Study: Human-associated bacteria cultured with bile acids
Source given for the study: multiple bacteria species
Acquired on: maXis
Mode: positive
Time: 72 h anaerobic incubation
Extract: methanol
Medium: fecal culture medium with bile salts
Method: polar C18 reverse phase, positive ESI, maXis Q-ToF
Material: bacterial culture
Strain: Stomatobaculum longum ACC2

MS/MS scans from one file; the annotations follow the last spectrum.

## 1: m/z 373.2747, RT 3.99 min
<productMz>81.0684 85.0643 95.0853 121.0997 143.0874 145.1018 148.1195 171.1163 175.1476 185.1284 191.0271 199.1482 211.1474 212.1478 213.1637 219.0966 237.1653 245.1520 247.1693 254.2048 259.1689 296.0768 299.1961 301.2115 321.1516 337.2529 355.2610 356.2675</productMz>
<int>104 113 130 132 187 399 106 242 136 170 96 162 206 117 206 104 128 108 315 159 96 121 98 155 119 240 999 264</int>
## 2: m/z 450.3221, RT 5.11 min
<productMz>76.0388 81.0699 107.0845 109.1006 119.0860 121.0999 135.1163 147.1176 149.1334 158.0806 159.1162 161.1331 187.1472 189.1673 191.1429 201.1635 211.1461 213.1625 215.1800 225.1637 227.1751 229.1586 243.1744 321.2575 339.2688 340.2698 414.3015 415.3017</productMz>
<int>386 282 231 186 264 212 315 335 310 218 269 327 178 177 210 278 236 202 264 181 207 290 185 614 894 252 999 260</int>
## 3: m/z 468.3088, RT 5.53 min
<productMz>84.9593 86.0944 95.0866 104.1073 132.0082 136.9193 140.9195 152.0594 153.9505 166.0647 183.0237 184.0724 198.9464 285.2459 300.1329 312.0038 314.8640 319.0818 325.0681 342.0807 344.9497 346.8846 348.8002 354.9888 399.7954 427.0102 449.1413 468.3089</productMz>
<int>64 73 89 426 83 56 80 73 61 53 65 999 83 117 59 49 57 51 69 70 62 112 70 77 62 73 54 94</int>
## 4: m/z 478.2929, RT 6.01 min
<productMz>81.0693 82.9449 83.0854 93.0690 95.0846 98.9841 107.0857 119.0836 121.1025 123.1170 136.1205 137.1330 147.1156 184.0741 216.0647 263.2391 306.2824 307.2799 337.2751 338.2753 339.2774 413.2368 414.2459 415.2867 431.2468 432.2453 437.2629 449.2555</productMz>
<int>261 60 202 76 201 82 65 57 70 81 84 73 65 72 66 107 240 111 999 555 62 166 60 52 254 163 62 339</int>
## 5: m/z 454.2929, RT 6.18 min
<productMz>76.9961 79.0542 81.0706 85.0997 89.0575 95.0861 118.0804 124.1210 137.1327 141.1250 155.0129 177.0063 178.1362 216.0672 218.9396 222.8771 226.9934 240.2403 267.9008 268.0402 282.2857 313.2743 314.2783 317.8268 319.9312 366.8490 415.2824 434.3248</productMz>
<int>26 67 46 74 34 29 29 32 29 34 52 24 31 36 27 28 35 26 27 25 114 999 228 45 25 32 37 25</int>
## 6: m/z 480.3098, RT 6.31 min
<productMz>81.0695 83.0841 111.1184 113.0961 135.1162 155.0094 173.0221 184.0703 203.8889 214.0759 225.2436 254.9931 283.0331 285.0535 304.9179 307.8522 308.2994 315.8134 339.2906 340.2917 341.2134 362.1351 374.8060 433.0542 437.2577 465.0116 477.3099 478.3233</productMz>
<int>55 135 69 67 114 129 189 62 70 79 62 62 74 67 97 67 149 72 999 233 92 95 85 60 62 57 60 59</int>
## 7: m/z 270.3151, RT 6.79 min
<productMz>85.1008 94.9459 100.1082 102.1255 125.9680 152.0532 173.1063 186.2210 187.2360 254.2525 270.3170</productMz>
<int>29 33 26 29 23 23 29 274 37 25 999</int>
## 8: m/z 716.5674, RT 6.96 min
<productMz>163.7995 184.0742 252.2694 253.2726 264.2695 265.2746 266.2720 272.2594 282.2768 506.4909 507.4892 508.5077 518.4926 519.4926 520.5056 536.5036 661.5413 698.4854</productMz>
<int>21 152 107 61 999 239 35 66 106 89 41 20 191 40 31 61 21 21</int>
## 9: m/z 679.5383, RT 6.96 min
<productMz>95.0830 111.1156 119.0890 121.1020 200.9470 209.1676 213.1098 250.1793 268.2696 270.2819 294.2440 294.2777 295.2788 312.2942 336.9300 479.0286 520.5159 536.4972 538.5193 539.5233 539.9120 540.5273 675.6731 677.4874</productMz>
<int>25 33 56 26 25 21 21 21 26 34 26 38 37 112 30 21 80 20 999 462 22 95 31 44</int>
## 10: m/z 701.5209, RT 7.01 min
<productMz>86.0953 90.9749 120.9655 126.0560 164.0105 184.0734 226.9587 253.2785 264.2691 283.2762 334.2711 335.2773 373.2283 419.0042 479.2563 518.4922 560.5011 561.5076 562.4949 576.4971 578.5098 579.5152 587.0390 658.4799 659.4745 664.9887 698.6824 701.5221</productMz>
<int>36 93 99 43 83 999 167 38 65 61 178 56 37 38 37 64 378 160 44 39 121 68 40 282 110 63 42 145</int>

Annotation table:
1 (373.2747): Composition C24H37O3+; not identified further. Confidence 0.99.
Peak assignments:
- 85.0643 = C5H9O+
- 95.0853 = C7H11+
- 145.1018 = C11H13+
- 171.1163 = C13H15+
- 175.1476 = C13H19+
- 199.1482 = C15H19+
- 211.1474 = C16H19+
- 213.1637 = C16H21+
- 245.1520 = C16H21O2+
- 247.1693 = C16H23O2+
- 259.1689 = C17H23O2+
- 337.2529 = C24H33O+ (2 H2O lost)
- 355.2610 = C24H35O2+ (H2O lost)
2 (450.3221): [M+H]+ of C26H43NO5: Glycoursodeoxycholic acid, CC(CCC(=O)NCC(=O)O)C1CCC2C3C(O)CC4CC(O)CCC4(C)C3CCC12C, or an isomer much like it. Class: Steroids and steroid derivatives. Confidence 0.96.
Peak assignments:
- 76.0388 = C2H6NO2+
- 81.0699 = C6H9+
- 107.0845 = C8H11+
- 109.1006 = C8H13+
- 119.0860 = C9H11+
- 135.1163 = C10H15+
- 158.0806 = C7H12NO3+
- 159.1162 = C12H15+
- 161.1331 = C12H17+
- 187.1472 = C14H19+
- 191.1429 = C13H19O+
- 201.1635 = C15H21+
- 213.1625 = C16H21+
- 215.1800 = C16H23+
- 225.1637 = C17H21+
- 229.1586 = C16H21O+
- 243.1744 = C17H23O+
- 321.2575 = C24H33+
- 339.2688 = C24H35O+
- 414.3015 = C26H40NO3+ (2 H2O lost)
Structure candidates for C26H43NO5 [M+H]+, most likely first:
- 35% Glycoursodeoxycholic acid, CC(CCC(=O)NCC(=O)O)C1CCC2C3C(O)CC4CC(O)CCC4(C)C3CCC12C
- 10% glycodeoxycholic acid, CC(CCC(=O)NCC(=O)O)C1CCC2C3CCC4CC(O)CCC4(C)C3CC(O)C12C
- 5% Glycohyodeoxycholic acid, CC(CCC(=O)NCC(=O)O)C1CCC2C3CC(O)C4CC(O)CCC4(C)C3CCC12C
- 50% something else
3 (468.3088): Fragments are those of a lysophosphatidylcholine. Mass fits LPC 14:0, C22H46NO7P, as [M+H]+.
Peak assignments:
- 104.1073 = C5H14NO+
- 166.0647 = C12H8N+
- 184.0724 = C5H15NO4P+
- 285.2459 = C20H31N+•
- 468.3089 = precursor
4 (478.2929): Composition C23H45NO7P+; not identified further. Class: Glycerophospholipids.
Peak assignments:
- 81.0693 = C6H9+
- 83.0854 = C6H11+
- 93.0690 = C7H9+
- 95.0846 = C7H11+
- 98.9841 = H4O4P+
- 107.0857 = C8H11+
- 123.1170 = C9H15+
- 137.1330 = C10H17+
- 184.0741 = C5H15NO4P+
- 216.0647 = C12H10NO3+
- 337.2751 = C21H37O3+
5 (454.2929): [M+H]+ of LPE 16:0, C21H44NO7P (rule-based lipid annotation).
Peak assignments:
- 79.0542 = C6H7+
- 81.0706 = C6H9+
- 313.2743 = C19H37O3+
6 (480.3098): Composition C23H47NO7P+; not identified further. Class: Glycerophospholipids. Confidence 0.98.
Peak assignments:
- 81.0695 = C6H9+
- 113.0961 = C7H13O+
- 135.1162 = C10H15+
- 155.0094 = C3H8O5P+
- 339.2906 = C21H39O3+
7 (270.3151): Composition C18H40N+; not identified further. Class: Organonitrogen compounds.
Peak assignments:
- 85.1008 = C6H13+
- 186.2210 = C12H28N+ (C6H12 lost)
- 270.3170 = precursor
8 (716.5674): Likely formula C40H77NO9 ([M+H]+, ion C40H78NO9+). Confidence 0.96.
Peak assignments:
- 252.2694 = C17H34N+
- 264.2695 = C18H34N+
- 272.2594 = C16H34NO2+
- 506.4909 = C33H64NO2+
- 507.4892 = C37H63+
- 518.4926 = C34H64NO2+
- 536.5036 = C34H66NO3+
9 (679.5383): Likely formula C36H75N2O7P ([M+H]+, ion C36H76N2O7P+).
Peak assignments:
- 538.5193 = C34H68NO3+
10 (701.5209): Composition C36H75N2NaO7P+; not identified further. Class: Organic phosphoric acids and derivatives. Another ion of the same compound would help confirm this.
Peak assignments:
- 264.2691 = C18H34N+
- 334.2711 = C19H37NNaO2+
- 560.5011 = C34H67NNaO3+
- 562.4949 = C32H69NO4P+
- 578.5098 = C34H69NNaO4+
- 658.4799 = C34H70NNaO7P+ (C2H5N lost)
- 659.4745 = C33H69N2NaO7P+ (C3H6 lost)
- 701.5221 = precursor
